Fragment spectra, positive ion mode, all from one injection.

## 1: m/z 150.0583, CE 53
150.058/13 (C5H12NO2S+ (precursor))
133.032/63 (C5H9O2S+)
106.049/6
104.053/100 (C4H10NS+)
102.055/27 (C4H8NO2+)
87.026/9 (C4H7S+)
74.060/7 (C3H8NO+)
74.024/7 (C2H4NO2+)
61.011/70 (C2H5S+)
56.050/58 (C3H6N+)
[M+H]+, C5H11NO2S, C(N)(CCSC)C(=O)O, Methionine [level 2] Stereochemistry is not determined. Belongs to Organic acids and derivatives > Carboxylic acids and derivatives. RT 663 s.

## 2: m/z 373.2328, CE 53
373.233/28 (C18H33N2O6+ (precursor))
355.222/59 (C18H31N2O5+)
337.212/46 (C18H29N2O4+)
228.159/30 (C12H22NO3+)
211.152/12
210.149/100 (C12H20NO2+)
182.154/46 (C11H20NO+)
128.071/21 (C6H10NO2+)
111.044/15 (C6H7O2+)
100.112/33 (C6H14N+)
Ion formula C18H33N2O6+; adduct and structure open. Estimated probability 0.98. RT 664 s.

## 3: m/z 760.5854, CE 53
760.586/5 (C42H83NO8P+ (precursor))
185.077/6
184.073/100 (C5H15NO4P+)
125.000/9 (C2H6O4P+)
98.984/15 (H4O4P+)
86.097/21 (C5H12N+)
71.073/8
60.081/5 (C3H10N+)
Fragments are those of a phosphatidylcholine. Mass fits PC 34:1, C42H82NO8P, as [M+H]+. RT 666 s.

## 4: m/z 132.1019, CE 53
87.100/6
87.026/25
86.096/100 (C5H12N+)
69.070/11 (C5H9+)
61.011/17
Likely formula C6H13NO2 ([M+H]+, ion C6H14NO2+). Likely class: Carboxylic acids and derivatives. Estimated probability 0.97. RT 667 s.
Possible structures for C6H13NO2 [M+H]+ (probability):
Leucine, CC(C)CC(N)C(=O)O: 29%
Isoleucine, CCC(C)C(N)C(=O)O: 13%
Norleucine, CCCCC(N)C(=O)O: 3%
not listed: 55%

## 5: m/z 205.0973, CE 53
189.074/13
188.071/100 (C11H10NO2+)
159.092/8 (C10H11N2+ tryptophan immonium)
146.060/61 (C9H8NO+)
144.081/11 (C10H10N+)
143.073/9
118.065/26 (C8H8N+ (piece *c1c[nH]c2ccccc12))
117.057/12 (C8H7N+•)
115.054/14 (C9H7+)
91.054/18 (C7H7+)
C11H12N2O2, seen as [M+H]+. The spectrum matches Tryptophan, NC(Cc1c[nH]c2ccccc12)C(=O)O (MSI level 2). Belongs to Organoheterocyclic compounds / Indoles and derivatives. RT 668 s.

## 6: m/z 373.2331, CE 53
373.233/26 (C18H33N2O6+ (precursor))
356.226/18
355.222/60 (C18H31N2O5+)
337.212/49 (C18H29N2O4+)
228.159/32 (C12H22NO3+)
211.152/18
210.149/100 (C12H20NO2+)
182.154/46 (C11H20NO+)
128.071/20 (C6H10NO2+)
100.112/38 (C6H14N+)
Ion formula C18H33N2O6+; adduct and structure open. Estimated probability 0.98. RT 669 s.

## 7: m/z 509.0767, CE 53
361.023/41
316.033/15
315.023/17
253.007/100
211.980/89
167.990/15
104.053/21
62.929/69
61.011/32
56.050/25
Unassigned. RT 670 s.

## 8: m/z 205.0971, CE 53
189.074/13
188.071/100 (C11H10NO2+)
159.092/7 (C10H11N2+ tryptophan immonium)
146.060/61 (C9H8NO+)
144.081/11 (C10H10N+)
143.073/9
118.065/27 (C8H8N+ (piece *c1c[nH]c2ccccc12))
117.057/11 (C8H7N+•)
115.054/16 (C9H7+)
91.054/18 (C7H7+)
Level 2: Tryptophan | C11H12N2O2 | [M+H]+ | NC(Cc1c[nH]c2ccccc12)C(=O)O. (Organoheterocyclic compounds > Indoles and derivatives). RT 671 s.

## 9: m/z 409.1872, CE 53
206.101/6
205.097/47 (C11H13N2O2+)
189.074/10
188.071/100 (C11H10NO2+)
146.060/23 (C9H8NO+)
143.073/7
118.065/24 (C8H8N+)
117.057/8
115.054/12 (C9H7+)
91.054/15 (C7H7+)
Ion formula C22H25N4O4+; adduct and structure open. Likely class: Indoles and derivatives. Estimated probability 1.00. RT 673 s.
Possible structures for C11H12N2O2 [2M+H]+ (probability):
Tryptophan, NC(Cc1c[nH]c2ccccc12)C(=O)O: 30%
not listed: 70%

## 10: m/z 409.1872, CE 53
206.101/5
205.097/49 (C11H13N2O2+)
189.074/10
188.071/100 (C11H10NO2+)
146.060/24 (C9H8NO+)
143.073/7
118.065/25 (C8H8N+)
117.057/8
115.054/13 (C9H7+)
91.054/14 (C7H7+)
Ion formula C22H25N4O4+; adduct and structure open. Likely class: Indoles and derivatives. Estimated probability 1.00. RT 674 s.
Possible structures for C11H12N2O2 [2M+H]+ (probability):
Tryptophan, NC(Cc1c[nH]c2ccccc12)C(=O)O: 30%
not listed: 70%

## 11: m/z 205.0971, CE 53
189.074/17
188.071/100 (C11H10NO2+)
159.092/8 (C10H11N2+ tryptophan immonium)
146.060/62 (C9H8NO+)
144.081/12 (C10H10N+)
143.073/9
118.065/26 (C8H8N+ (piece *c1c[nH]c2ccccc12))
117.057/11 (C8H7N+•)
115.054/15 (C9H7+)
91.054/18 (C7H7+)
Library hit: Tryptophan; C11H12N2O2; [M+H]+; NC(Cc1c[nH]c2ccccc12)C(=O)O. Compound class: Organoheterocyclic compounds / Indoles and derivatives. RT 675 s.

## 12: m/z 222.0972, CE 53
204.087/48 (C8H14NO5+)
186.076/67 (C8H12NO4+)
175.087/37
144.066/86 (C6H10NO3+)
138.055/79 (C7H8NO2+)
130.065/27
126.055/100 (C6H8NO2+)
96.044/40 (C5H6NO+)
84.044/48 (C4H6NO+)
60.045/29 (C2H6NO+)
Likely formula C8H15NO6 ([M+H]+, ion C8H16NO6+). Likely class: Organooxygen compounds. Estimated probability 0.96. RT 676 s.

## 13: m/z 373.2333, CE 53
373.233/34 (C18H33N2O6+ (precursor))
356.226/14
355.222/68 (C18H31N2O5+)
337.212/55 (C18H29N2O4+)
228.159/32 (C12H22NO3+)
210.149/100 (C12H20NO2+)
182.154/45 (C11H20NO+)
128.071/21 (C6H10NO2+)
111.044/15 (C6H7O2+)
100.112/36 (C6H14N+)
Ion formula C18H33N2O6+; adduct and structure open. Estimated probability 0.98. RT 676 s.

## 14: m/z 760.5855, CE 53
760.582/5 (C42H83NO8P+ (precursor))
185.077/7
184.073/100 (C5H15NO4P+)
125.000/13 (C2H6O4P+)
98.984/16 (H4O4P+)
92.059/4
86.097/24 (C5H12N+)
71.073/11
60.081/5 (C3H10N+)
Level 3: PC 34:1 | C42H82NO8P | [M+H]+. Sum composition; the individual chains are not resolved. RT 682 s.

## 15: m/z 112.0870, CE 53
96.064/5
95.061/100 (C5H7N2+)
70.065/4 (C4H8N+)
68.050/5 (C4H6N+)
Likely formula C5H9N3 ([M+H]+, ion C5H10N3+). Estimated probability 0.99. RT 683 s.
Possible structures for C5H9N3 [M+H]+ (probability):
Histamine, NCCc1c[nH]cn1: 41%
not listed: 59%

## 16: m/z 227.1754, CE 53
227.175/56 (C12H23N2O2+ (precursor))
210.168/3
209.165/20 (C12H21N2O+)
110.071/4
101.115/6
100.112/100 (C6H14N+)
83.086/5 (C6H11+)
Ion formula C12H23N2O2+; adduct and structure open. Estimated probability 1.00. RT 684 s.

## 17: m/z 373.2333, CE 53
373.233/34 (C18H33N2O6+ (precursor))
356.226/22
355.223/74 (C18H31N2O5+)
337.212/56 (C18H29N2O4+)
228.159/39 (C12H22NO3+)
211.152/20
210.149/100 (C12H20NO2+)
182.154/47 (C11H20NO+)
128.071/21 (C6H10NO2+)
100.112/38 (C6H14N+)
Ion formula C18H33N2O6+; adduct and structure open. Estimated probability 0.98. RT 684 s.

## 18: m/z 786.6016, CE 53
185.077/5
184.073/100 (C5H15NO4P+)
136.062/5
125.000/13 (C2H6O4P+)
98.984/19 (H4O4P+)
92.057/6
86.097/26 (C5H12N+)
71.073/12
70.065/5 (C4H8N+)
60.081/6 (C3H10N+)
Level 3: PC 36:2 | C44H84NO8P | [M+H]+. Sum composition; the individual chains are not resolved. RT 686 s.

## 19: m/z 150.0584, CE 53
150.058/14 (C5H12NO2S+ (precursor))
133.032/63 (C5H9O2S+)
106.049/7
104.053/100 (C4H10NS+)
102.055/28 (C4H8NO2+)
87.026/9 (C4H7S+)
74.060/7 (C3H8NO+)
74.024/7 (C2H4NO2+)
61.011/70 (C2H5S+)
56.050/60 (C3H6N+)
Putatively Methionine (C5H11NO2S, [M+H]+): CSCCC(N)C(=O)O. Class: Carboxylic acids and derivatives. RT 687 s.

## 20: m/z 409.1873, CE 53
205.097/49 (C11H13N2O2+)
189.074/10
188.071/100 (C11H10NO2+)
146.060/23 (C9H8NO+)
144.081/5 (C10H10N+)
143.073/7
118.065/25 (C8H8N+)
117.057/9
115.054/12 (C9H7+)
91.054/14 (C7H7+)
Ion formula C22H25N4O4+; adduct and structure open. Likely class: Indoles and derivatives. Estimated probability 1.00. RT 689 s.
Possible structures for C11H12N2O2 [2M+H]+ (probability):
Tryptophan, NC(Cc1c[nH]c2ccccc12)C(=O)O: 30%
not listed: 70%

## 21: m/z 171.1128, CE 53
171.113/100 (C8H15N2O2+ (precursor))
126.091/6 (C7H12NO+)
125.107/60 (C7H13N2+)
114.091/5 (C6H12NO+)
108.081/6 (C7H10N+)
98.097/11 (C6H12N+)
84.081/8 (C5H10N+)
59.049/10 (C3H7O+)
58.065/32 (C3H8N+)
57.058/9
Likely formula C8H14N2O2 ([M+H]+, ion C8H15N2O2+). Likely class: Carboxylic acids and derivatives. Estimated probability 0.87. RT 691 s.
Possible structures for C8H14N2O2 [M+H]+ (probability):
2-methyl-5-propan-2-yl-2,5-dihydropyrazine-3,6-diol, CC1N=C(O)C(C(C)C)N=C1O: 6%
2-(3-cyanopropylamino)-2-methylpropanoic acid, CC(C)(NCCCC#N)C(=O)O: 6%
not listed: 88%

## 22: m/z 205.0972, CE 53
189.074/14
188.071/100 (C11H10NO2+)
159.092/8 (C10H11N2+ tryptophan immonium)
146.060/59 (C9H8NO+)
144.081/11 (C10H10N+)
143.073/8
118.065/25 (C8H8N+ (piece *c1c[nH]c2ccccc12))
117.057/11 (C8H7N+•)
115.054/15 (C9H7+)
91.054/18 (C7H7+)
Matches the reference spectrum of Tryptophan. Formula C11H12N2O2, ion [M+H]+, structure NC(Cc1c[nH]c2ccccc12)C(=O)O. Isomers are not excluded. Compound class: Organoheterocyclic compounds / Indoles and derivatives. RT 691 s.

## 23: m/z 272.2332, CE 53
228.179/14
227.175/100 (C12H23N2O2+)
209.165/17 (C12H21N2O+)
141.066/10 (C6H9N2O2+)
123.055/4
101.115/3
100.112/59 (C6H14N+)
55.054/5 (C4H7+)
Best formula C14H29N3O2 as [M+H]+; not identified further. RT 691 s.

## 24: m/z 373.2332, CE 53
373.233/34 (C18H33N2O6+ (precursor))
356.226/14
355.222/72 (C18H31N2O5+)
337.212/49 (C18H29N2O4+)
228.159/32 (C12H22NO3+)
210.149/100 (C12H20NO2+)
182.154/45 (C11H20NO+)
128.071/21 (C6H10NO2+)
111.044/17 (C6H7O2+)
100.112/33 (C6H14N+)
Ion formula C18H33N2O6+; adduct and structure open. Estimated probability 0.98. RT 692 s.

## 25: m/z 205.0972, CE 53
189.074/13
188.071/100 (C11H10NO2+)
159.092/7 (C10H11N2+ tryptophan immonium)
146.060/58 (C9H8NO+)
144.081/11 (C10H10N+)
143.073/8
118.065/27 (C8H8N+ (piece *c1c[nH]c2ccccc12))
117.057/11 (C8H7N+•)
115.054/15 (C9H7+)
91.054/17 (C7H7+)
Putatively Tryptophan (C11H12N2O2, [M+H]+): NC(Cc1c[nH]c2ccccc12)C(=O)O. Compound class: Organoheterocyclic compounds / Indoles and derivatives. RT 694 s.

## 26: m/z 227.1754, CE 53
227.175/54 (C12H23N2O2+ (precursor))
209.165/20 (C12H21N2O+)
101.115/7
100.112/100 (C6H14N+)
83.086/6 (C6H11+)
55.054/7 (C4H7+)
Ion formula C12H23N2O2+; adduct and structure open. Estimated probability 1.00. RT 695 s.

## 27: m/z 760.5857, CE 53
760.588/4 (C42H83NO8P+ (precursor))
185.076/5
184.073/100 (C5H15NO4P+)
125.000/11 (C2H6O4P+)
98.984/14 (H4O4P+)
86.097/21 (C5H12N+)
71.073/9
70.065/4
60.081/6 (C3H10N+)
phosphatidylcholine; PC 34:1; C42H82NO8P; [M+H]+. Only the total of carbons and double bonds is known. RT 697 s.

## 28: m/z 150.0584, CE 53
150.058/14 (C5H12NO2S+ (precursor))
133.032/65 (C5H9O2S+)
104.053/100 (C4H10NS+)
102.055/27 (C4H8NO2+)
87.026/10 (C4H7S+)
75.027/12
74.060/6 (C3H8NO+)
74.024/30 (C2H4NO2+)
61.011/70 (C2H5S+)
56.050/56 (C3H6N+)
Neutral formula C5H11NO2S ([M+H]+); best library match Methionine, SMILES CSCCC(N)C(=O)O. Isomers are not excluded. Belongs to Carboxylic acids and derivatives. RT 698 s.

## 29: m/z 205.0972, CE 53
189.074/16
188.071/100 (C11H10NO2+)
147.064/8
146.060/62 (C9H8NO+)
144.081/11 (C10H10N+)
143.073/9
118.065/26 (C8H8N+ (piece *c1c[nH]c2ccccc12))
117.057/11 (C8H7N+•)
115.054/15 (C9H7+)
91.054/17 (C7H7+)
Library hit: Tryptophan; C11H12N2O2; [M+H]+; NC(Cc1c[nH]c2ccccc12)C(=O)O. Compound class: Organoheterocyclic compounds / Indoles and derivatives. RT 698 s.

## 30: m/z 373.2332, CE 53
373.233/28 (C18H33N2O6+ (precursor))
356.226/18
355.222/63 (C18H31N2O5+)
337.212/45 (C18H29N2O4+)
228.159/34 (C12H22NO3+)
211.152/18
210.149/100 (C12H20NO2+)
182.154/46 (C11H20NO+)
128.071/21 (C6H10NO2+)
100.112/38 (C6H14N+)
Ion formula C18H33N2O6+; adduct and structure open. Estimated probability 0.98. RT 700 s.

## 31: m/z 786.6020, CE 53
786.600/3 (C44H85NO8P+ (precursor))
184.073/100 (C5H15NO4P+)
125.000/9 (C2H6O4P+)
98.984/15 (H4O4P+)
86.097/21 (C5H12N+)
71.073/11
60.081/4 (C3H10N+)
Fragments are those of a phosphatidylcholine. Mass fits PC 36:2, C44H84NO8P, as [M+H]+. RT 701 s.

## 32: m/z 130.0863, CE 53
130.086/23 (C6H12NO2+ (precursor))
121.966/7
107.951/12
89.940/10
84.081/61 (C5H10N+)
84.044/15 (C4H6NO+)
74.024/100 (C2H4NO2+)
62.929/20
60.053/4
59.049/84 (C3H7O+)
Ion formula C6H12NO2+; adduct and structure open. Likely class: Carboxylic acids and derivatives. Estimated probability 0.99. RT 702 s.

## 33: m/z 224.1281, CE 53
224.128/100 (C12H18NO3+ (precursor))
206.102/11
165.055/31 (C9H9O3+)
149.023/13
121.065/17 (C8H9O+)
95.049/15 (C6H7O+)
93.070/28 (C7H9+)
91.054/26 (C7H7+)
79.054/11 (C6H7+)
58.065/12 (C3H8N+)
Ion formula C12H18NO3+; adduct and structure open. Estimated probability 1.00. RT 703 s.
Possible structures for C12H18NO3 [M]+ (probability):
tyrosine betaine, C[N+](C)(C)C(Cc1ccc(O)cc1)C(=O)O: 10%
C[N+](C)(C)CC(OC(=O)O)c1ccccc1 (in silico): 5%
not listed: 85%

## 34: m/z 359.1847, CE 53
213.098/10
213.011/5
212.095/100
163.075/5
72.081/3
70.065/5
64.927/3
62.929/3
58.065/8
No confident match or formula. RT 703 s.

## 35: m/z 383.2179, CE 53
365.208/13 (C19H29N2O5+)
313.176/56 (C15H25N2O5+)
212.096/10
194.137/12
193.134/100 (C11H17N2O+)
132.102/12 (C6H14NO2+)
110.060/9 (C6H8NO+)
86.096/13 (C5H12N+)
82.065/14 (C5H8N+)
70.065/18 (C4H8N+)
Best ion formula, uncertain: C19H31N2O6+. Another ion of the same compound would help confirm this. Estimated probability 0.90. RT 704 s.

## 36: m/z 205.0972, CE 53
189.074/13
188.071/100 (C11H10NO2+)
159.092/7 (C10H11N2+ tryptophan immonium)
146.060/59 (C9H8NO+)
144.081/10 (C10H10N+)
143.073/8
118.065/25 (C8H8N+ (piece *c1c[nH]c2ccccc12))
117.057/11 (C8H7N+•)
115.054/15 (C9H7+)
91.054/18 (C7H7+)
[M+H]+, C11H12N2O2, NC(Cc1c[nH]c2ccccc12)C(=O)O, Tryptophan [level 2]. (Indoles and derivatives). RT 706 s.

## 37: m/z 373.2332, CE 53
373.233/32 (C18H33N2O6+ (precursor))
355.223/65 (C18H31N2O5+)
337.212/48 (C18H29N2O4+)
228.159/30 (C12H22NO3+)
211.152/13
210.149/100 (C12H20NO2+)
182.154/45 (C11H20NO+)
128.071/19 (C6H10NO2+)
111.044/16 (C6H7O2+)
100.112/36 (C6H14N+)
Ion formula C18H33N2O6+; adduct and structure open. Estimated probability 0.98. RT 707 s.

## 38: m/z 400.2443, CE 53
383.218/12 (C19H31N2O6+)
366.208/11
365.207/45 (C19H29N2O5+)
313.175/32 (C15H25N2O5+)
194.137/12
193.134/100 (C11H17N2O+)
145.086/11 (C7H13O3+)
97.089/18
82.065/13 (C5H8N+)
70.065/11 (C4H8N+)
Likely formula C19H30N2O6 ([M+NH4]+, ion C19H34N3O6+). Estimated probability 0.82. RT 707 s.

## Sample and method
Instrument: Thermo Q Exactive Orbitrap
Run type: pooled QC
Method: MS/MS positive mode
Sample: chromatography: HILIC; SeQuant ZIC-pHILIC (150 x 4.2 mm, 5 um); material: Cultured cells
Study: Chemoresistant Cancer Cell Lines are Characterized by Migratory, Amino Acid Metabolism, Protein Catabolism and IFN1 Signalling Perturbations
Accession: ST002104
